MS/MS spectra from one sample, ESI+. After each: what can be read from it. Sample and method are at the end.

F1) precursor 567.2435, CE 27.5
67.055,1
81.071,1
91.055,1
93.070,1
95.086,1
100.113,2
105.070,1
121.065,1
137.060,2
145.064,1
147.081,2
149.059,1
151.075,1
159.081,2
163.038,1
163.076,1
171.080,1
173.096,1
174.104,1
175.076,1
177.091,3
187.075,1
189.091,1
202.099,1
203.107,2
215.107,1
242.130,2
271.169,2
288.173,1
289.180,37 <C18H25O3+>
301.179,2
319.190,100 <C19H27O4+>
320.193,3
The ion is C28H39O12+. Confidence 0.98.

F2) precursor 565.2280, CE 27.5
69.071,2
95.086,1
119.085,1
137.060,2
145.064,1
147.080,2
155.085,1
159.081,2
161.096,2
171.081,1
173.096,5 <C12H13O+>
175.076,2
185.097,1
187.075,4
187.112,1
189.091,2
197.096,1
201.091,3
202.099,2
203.107,6 <C13H15O2+>
211.112,1
215.106,2
228.115,2
229.122,8 <C15H17O2+>
241.122,6 <C16H17O2+>
253.158,1
256.145,4
271.169,75 <C18H23O2+>
272.172,3
281.153,1
289.179,1
299.164,13 <C19H23O3+>
317.175,100 <C19H25O4+>
318.178,5
358.129,1
C28H37O12+; most likely C28H36O12 as [M+H]+. No structure assigned. Confidence 0.79.

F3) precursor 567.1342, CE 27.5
68.998,14 <C3HO2+>
69.034,26 <C4H5O+>
69.067,17
81.034,43 <C5H5O+>
85.029,41 <C4H5O2+>
97.029,42 <C5H5O2+>
99.045,16 <C5H7O2+>
109.029,32 <C6H5O2+>
121.028,10 <C7H5O2+>
123.044,29 <C7H7O2+>
127.039,67 <C6H7O3+>
133.028,21 <C8H5O2+>
137.023,78 <C7H5O3+>
139.039,72 <C7H7O3+>
149.024,22 <C8H5O3+>
151.039,18 <C8H7O3+>
163.039,57 <C9H7O3+>
165.054,13 <C9H9O3+>
167.034,15 <C8H7O4+>
191.034,16 <C10H7O4+>
193.049,58 <C10H9O4+>
201.054,15 <C12H9O3+>
205.050,10 <C11H9O4+>
209.044,11 <C10H9O5+>
213.055,11 <C13H9O3+>
229.050,34 <C13H9O4+>
231.066,23 <C13H11O4+>
255.065,25 <C15H11O4+>
257.045,13 <C14H9O5+>
277.071,100 <C14H13O6+>
301.070,61 <C16H13O6+>
339.086,16
343.081,11 <C18H15O7+>
367.081,65 <C20H15O7+>
385.091,22 <C20H17O8+>
471.092,10 <C23H19O11+ (loss of C2H8O4)>
Tentative composition C25H27O15+. Confidence 0.86.

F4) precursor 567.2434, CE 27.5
55.055,1
69.035,1
69.071,4
81.071,2
83.086,1
93.070,1
95.086,2
105.070,1
107.086,1
109.101,1
121.101,1
135.080,5 <C9H11O+>
137.060,1
139.112,3
143.086,1
147.081,2
151.075,7 <C9H11O2+>
159.081,1
161.096,1
163.039,2
163.075,4 <C10H11O2+>
163.112,1
171.080,1
175.075,6 <C11H11O2+>
187.076,1
189.091,2
273.183,2
283.169,1
289.180,1
295.059,1
301.180,38 <C19H25O3+>
302.183,1
319.190,100 <C19H27O4+>
320.193,3
567.237,1
The ion is C28H39O12+. Confidence 0.98.

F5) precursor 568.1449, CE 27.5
89.039,12 <C7H5+>
117.034,14 <C8H5O+>
120.045,5 <C7H6NO+>
123.044,6 <C7H7O2+>
124.076,10 <C7H10NO+>
135.044,24 <C8H7O2+>
135.067,6
136.076,5 <C8H10NO+>
145.029,17 <C9H5O2+>
148.039,22 <C8H6NO2+>
152.071,6 <C8H10NO2+>
162.055,6 <C9H8NO2+>
163.039,97 <C9H7O3+>
163.062,6
164.070,15 <C9H10NO2+>
167.034,8 <C8H7O4+>
174.055,6 <C10H8NO2+>
176.070,9 <C10H10NO2+>
178.050,11 <C9H8NO3+>
180.066,10 <C9H10NO3+>
192.065,46 <C10H10NO3+>
202.050,11 <C11H8NO3+>
206.045,8 <C10H8NO4+>
208.061,11 <C10H10NO4+>
220.060,52 <C11H10NO4+>
248.056,6 <C12H10NO5+>
298.071,5 <C16H12NO5+>
299.078,12
314.102,27
342.097,21 <C18H16NO6+>
360.108,64 <C18H18NO7+>
370.092,9 <C19H16NO7+>
388.102,16 <C16H20O11+•>
406.113,23 <C19H20NO9+>
550.134,46 <C28H24NO11+ (loss of H2O)>
568.145,100 <precursor>
Tentative composition C28H26NO12+. Confidence 0.60.

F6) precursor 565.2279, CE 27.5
69.034,1
70.035,1
81.034,3
85.029,2
89.039,7 <C7H5+>
91.055,1
109.029,1
117.034,21 <C8H5O+>
134.036,2
145.028,54 <C9H5O2+>
149.060,7 <C9H9O2+>
177.055,100 <C10H9O3+>
178.058,1
195.065,1
321.097,4 <C16H17O7+>
339.107,8 <C16H19O8+>
The ion is C28H37O12+. Confidence 0.97.

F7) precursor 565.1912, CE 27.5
55.019,45 <C3H3O+>
65.039,5 <C5H5+>
69.034,7 <C4H5O+>
85.029,12 <C4H5O2+>
97.029,7 <C5H5O2+>
103.055,18 <C8H7+>
107.049,6 <C7H7O+>
117.070,6 <C9H9+>
121.065,5 <C8H9O+>
122.036,8
131.049,38 <C9H7O+>
137.060,100 <C8H9O2+>
145.065,11 <C10H9O+>
151.039,18 <C8H7O3+>
153.054,6 <C8H9O3+>
159.044,6 <C10H7O2+>
161.060,6 <C10H9O2+>
163.075,20 <C10H11O2+>
167.070,34 <C9H11O3+>
173.060,10 <C11H9O2+>
177.055,14 <C10H9O3+>
179.070,5 <C10H11O3+>
181.049,72 <C9H9O4+>
191.070,22 <C11H11O3+>
205.085,5
207.065,8 <C11H11O4+>
209.081,8 <C11H13O4+>
219.065,13 <C12H11O4+>
221.081,9 <C12H13O4+>
223.096,9 <C12H15O4+>
233.081,9 <C13H13O4+>
251.091,70 <C13H15O5+>
289.107,29 <C16H17O5+>
373.127,8
403.138,49 <C21H23O8+>
565.191,59 <precursor>
The ion is C27H33O13+. Likely class: Lignan glycosides. Confidence 1.00.

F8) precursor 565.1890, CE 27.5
57.071,1
149.023,4 <C8H5O3+>
163.039,1
171.005,1
199.073,1
243.064,1
245.081,2 <C14H13O4+>
257.078,1
261.074,2
275.111,2 <C10H20NaO7+>
299.126,6 <C16H20NaO4+>
315.263,1
317.136,16 <C16H22NaO5+>
318.137,1
343.098,1
345.130,1
356.670,1
461.178,1
479.188,13 <C22H32NaO10+ (loss of C3H2O3)>
479.254,1
521.199,46 <C24H34NaO11+ (loss of CO2)>
522.202,2
565.189,100 <precursor>
C25H34NaO13+; most likely C25H34O13 as [M+Na]+. No structure assigned. Confidence 0.96.

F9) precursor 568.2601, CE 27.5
57.034,2
61.029,5 <C2H5O2+>
67.055,7 <C5H7+>
69.034,9 <C4H5O+>
71.050,7 <C4H7O+>
79.055,7 <C6H7+>
81.034,4 <C5H5O+>
85.029,41 <C4H5O2+>
85.065,45 <C5H9O+>
91.039,3
91.055,5 <C7H7+>
93.071,5 <C7H9+>
95.050,3
97.029,14 <C5H5O2+>
105.070,6 <C8H9+>
107.049,3
107.086,8 <C8H11+>
109.029,4
111.044,4 <C6H7O2+>
119.086,7 <C9H11+>
121.065,5 <C8H9O+>
121.101,6 <C9H13+>
125.060,3
127.039,9 <C6H7O3+>
131.086,25 <C10H11+>
137.096,3
145.049,13 <C6H9O4+>
145.101,12 <C11H13+>
149.096,22 <C10H13O+>
163.060,6 <C6H11O5+>
163.112,9 <C11H15O+>
165.091,4
167.107,15 <C10H15O2+>
191.107,30 <C12H15O2+>
209.117,42 <C12H17O3+>
227.128,100 <C12H19O4+>
C24H42NO14+; most likely C24H38O14 as [M+NH4]+. No structure assigned. Likely class: Fatty Acyls. Confidence 0.96.
Candidates for C24H38O14 [M+NH4]+, with the chance of each: O=C(O)CC1CCC(=O)C1CC=CCCOC1OC(COC2OC(CO)C(O)C(O)C2O)C(O)C(O)C1O (in silico) (0.06) | O=C(O)CC1CCC(=O)C1CC=CCCOC1OC(CO)C(O)C(O)C1OC1OC(CO)C(O)C(O)C1O (in silico) (0.04) | CC=CC(CC1C(=O)CCC1CC(=O)O)OC1OC(CO)C(OC2OC(CO)C(O)C(O)C2O)C(O)C1O (0.03) | something else (0.87)

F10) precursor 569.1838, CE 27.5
95.011,1 <C3H4NaO2+>
102.016,1
118.039,1
127.000,1 <C3H4NaO4+>
133.027,2 <C6H6NaO2+>
135.042,1 <C6H8NaO2+>
151.039,1
162.028,1
163.037,4 <C7H8NaO3+>
169.048,2 <C6H10NaO4+>
179.032,5 <C7H8NaO4+>
185.042,1 <C6H10NaO5+>
203.053,1 <C6H12NaO6+>
227.053,2 <C8H12NaO6+>
239.068,1 <C13H12NaO3+>
243.048,2 <C8H12NaO7+>
245.064,6 <C8H14NaO7+>
271.043,1 <C9H12NaO8+>
279.084,3 <C12H16NaO6+>
287.038,1 <C9H12NaO9+>
289.053,2 <C9H14NaO9+>
303.120,2 <C15H20NaO5+>
311.057,1
321.132,2 <C15H22NaO6+>
341.085,1 <C13H18NaO9+>
355.099,2 <C14H20NaO9+>
366.092,3 <C15H19NaO9+•>
383.095,11 <C15H20NaO10+>
410.082,1
427.084,3 <C16H20NaO12+>
428.089,1
438.264,1
483.184,2 <C21H32NaO11+ (loss of C3H2O3)>
525.193,19 <C23H34NaO12+ (loss of CO2)>
526.196,1
569.183,100 <precursor>
The ion is C24H34NaO14+. Confidence 0.90.

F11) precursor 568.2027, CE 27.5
79.055,1
106.065,100 <C7H8N+>
107.069,2
123.044,1
137.060,6 <C8H9O2+>
163.039,5 <C9H7O3+>
192.081,3
197.081,1
220.075,3
238.086,10 <C15H12NO2+>
270.112,1
372.129,2
Tentative composition C26H34NO13+. Confidence 0.51.

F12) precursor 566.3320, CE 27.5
55.055,45 <C4H7+>
79.055,12 <C6H7+>
81.071,9 <C6H9+>
83.050,88 <C5H7O+>
91.055,37 <C7H7+>
93.070,12 <C7H9+>
95.050,23 <C6H7O+>
105.070,55 <C8H9+>
115.055,9 <C9H7+>
117.070,52 <C9H9+>
119.086,21 <C9H11+>
121.065,8 <C8H9O+>
128.062,17 <C10H8+•>
129.070,46 <C10H9+>
130.078,8
131.086,58 <C10H11+>
133.101,14 <C10H13+>
141.070,10 <C11H9+>
142.078,13 <C11H10+•>
143.085,48 <C11H11+>
145.065,8 <C10H9O+>
145.101,64 <C11H13+>
149.096,9 <C10H13O+>
155.086,34 <C12H11+>
157.101,23 <C12H13+>
159.116,9 <C12H15+>
161.096,8 <C11H13O+>
171.117,21 <C13H15+>
173.096,100 <C12H13O+>
175.112,15 <C12H15O+>
185.132,27 <C14H17+>
189.127,8 <C13H17O+>
195.117,13 <C15H15+>
203.143,14 <C14H19O+>
213.127,39 <C15H17O+>
231.138,55 <C15H19O2+>
C30H48NO9+; most likely C30H44O9 as [M+NH4]+. No structure assigned. Likely class: Prenol lipids. Confidence 0.99.

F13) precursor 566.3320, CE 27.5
55.055,49 <C4H7+>
79.055,15 <C6H7+>
81.070,28 <C6H9+>
83.050,99 <C5H7O+>
91.055,45 <C7H7+>
93.070,18 <C7H9+>
95.050,31 <C6H7O+>
105.070,95 <C8H9+>
107.086,12 <C8H11+>
115.054,13 <C9H7+>
117.070,53 <C9H9+>
119.086,32 <C9H11+>
128.062,26 <C10H8+•>
129.070,47 <C10H9+>
130.078,12 <C10H10+•>
131.086,60 <C10H11+>
133.101,23 <C10H13+>
143.085,57 <C11H11+>
145.065,12 <C10H9O+>
145.101,96 <C11H13+>
146.105,19
147.080,13 <C10H11O+>
155.086,28 <C12H11+>
157.101,32 <C12H13+>
159.117,14 <C12H15+>
161.096,22 <C11H13O+>
171.117,19 <C13H15+>
173.096,100 <C12H13O+>
174.100,16
185.133,37 <C14H17+>
191.107,13 <C12H15O2+>
195.117,15 <C15H15+>
203.143,14 <C14H19O+>
213.128,54 <C15H17O+>
231.138,81 <C15H19O2+>
232.141,26
C30H48NO9+; most likely C30H44O9 as [M+NH4]+. No structure assigned. Likely class: Prenol lipids. Confidence 0.99.

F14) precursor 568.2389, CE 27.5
53.039,4
69.034,6 <C4H5O+>
79.055,4
81.034,14 <C5H5O+>
85.029,9 <C4H5O2+>
95.050,6 <C6H7O+>
97.029,9 <C5H5O2+>
99.045,2
105.034,100 <C7H5O+>
106.037,1
109.029,10 <C6H5O2+>
123.044,12 <C7H7O2+>
127.039,10 <C6H7O3+>
135.044,1
145.050,4 <C6H9O4+>
163.039,8 <C9H7O3+>
164.042,3
231.065,2
249.076,32 <C13H13O5+>
267.086,34 <C13H15O6+>
360.107,1
C27H38NO12+; most likely C27H34O12 as [M+NH4]+. No structure assigned. Likely class: Organooxygen compounds. Confidence 0.99.
Candidates for C27H34O12 [M+NH4]+, with the chance of each: O=C(OCC1OC(OCC2OC(OCCc3ccccc3)C(O)C(O)C2O)C(O)C(O)C1O)c1ccccc1 (in silico) (0.13) | something else (0.87)

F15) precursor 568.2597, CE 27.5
69.034,19 <C4H5O+>
79.055,25 <C6H7+>
81.034,15 <C5H5O+>
85.029,52 <C4H5O2+>
87.008,19 <C3H3O3+>
91.055,15 <C7H7+>
93.070,57 <C7H9+>
95.050,12 <C6H7O+>
97.029,41 <C5H5O2+>
100.112,10
103.039,9 <C4H7O3+>
105.019,27 <C3H5O4+>
107.086,41 <C8H11+>
109.029,10 <C6H5O2+>
123.044,12 <C7H7O2+>
127.039,35 <C6H7O3+>
135.044,13 <C8H7O2+>
135.117,100 <C10H15+>
137.059,14 <C8H9O2+>
139.039,10 <C7H7O3+>
145.049,10 <C6H9O4+>
153.055,10 <C8H9O3+>
163.039,40 <C9H7O3+>
167.071,9 <C9H11O3+>
169.049,15 <C8H9O4+>
181.050,9 <C9H9O4+>
183.065,32 <C9H11O4+>
189.039,13 <C7H9O6+>
195.066,10 <C10H11O4+>
211.061,11 <C10H11O5+>
223.060,14 <C11H11O5+>
241.071,9 <C11H13O6+>
249.059,13
273.060,15 <C11H13O8+>
319.191,9
320.193,20
C24H42NO14+; most likely C24H38O14 as [M+NH4]+. No structure assigned. Confidence 0.99.

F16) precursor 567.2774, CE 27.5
67.055,1 <C5H7+>
91.054,1 <C7H7+>
203.051,1
331.099,4
413.178,2 <C18H30NaO9+>
469.203,6
482.356,1
518.125,1
549.266,25 <C27H42NaO10+ (loss of H2O)>
567.276,100 <precursor>
C27H44NaO11+; most likely C27H44O11 as [M+Na]+. No structure assigned. Confidence 0.98.

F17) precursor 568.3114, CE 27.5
53.039,5 <C4H5+>
55.019,6 <C3H3O+>
57.034,8 <C3H5O+>
69.034,30 <C4H5O+>
69.071,5 <C5H9+>
73.029,5 <C3H5O2+>
81.034,20 <C5H5O+>
85.029,88 <C4H5O2+>
87.008,28 <C3H3O3+>
97.029,22 <C5H5O2+>
99.045,9 <C5H7O2+>
105.019,35 <C3H5O4+>
108.045,4
109.029,27 <C6H5O2+>
117.019,4 <C4H5O4+>
123.117,7 <C9H15+>
127.039,62 <C6H7O3+>
133.065,6 <C9H9O+>
144.097,5
145.050,29 <C6H9O4+>
147.081,15 <C10H11O+>
149.096,47 <C10H13O+>
159.029,18 <C6H7O5+>
159.081,8 <C11H11O+>
173.096,6 <C12H13O+>
175.112,12 <C12H15O+>
187.111,8 <C13H15O+>
189.128,38 <C13H17O+>
201.127,30 <C14H17O+>
213.039,4 <C9H9O6+>
215.143,14 <C15H19O+>
231.050,16 <C9H11O7+>
248.077,6 <C9H14NO7+>
283.205,5 <C20H27O+>
285.221,100 <C20H29O+>
568.317,12 <precursor>
C29H46NO10+; most likely C29H42O10 as [M+NH4]+. No structure assigned. Likely class: Prenol lipids. Confidence 0.97.

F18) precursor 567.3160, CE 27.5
55.055,20 <C4H7+>
79.055,7 <C6H7+>
81.071,17 <C6H9+>
83.050,33 <C5H7O+>
91.055,20 <C7H7+>
93.070,12 <C7H9+>
95.050,9 <C6H7O+>
105.070,31 <C8H9+>
107.086,10 <C8H11+>
117.070,12 <C9H9+>
119.086,11 <C9H11+>
128.062,11 <C10H8+•>
129.070,15 <C10H9+>
131.086,25 <C10H11+>
133.101,10 <C10H13+>
142.078,9
143.085,58 <C11H11+>
145.101,60 <C11H13+>
149.096,10 <C10H13O+>
155.085,21 <C12H11+>
156.094,6
157.101,29 <C12H13+>
159.117,11 <C12H15+>
161.096,27 <C11H13O+>
171.117,8 <C13H15+>
173.096,34 <C12H13O+>
180.093,7
185.132,31 <C14H17+>
195.117,18 <C15H15+>
201.127,11 <C14H17O+>
203.143,15 <C14H19O+>
213.127,48 <C15H17O+>
231.138,100 <C15H19O2+>
249.149,14 <C15H21O3+>
323.185,20 <C18H27O5+>
367.211,17 <C20H31O6+>
The ion is C30H47O10+. Likely class: Prenol lipids. Confidence 0.97.
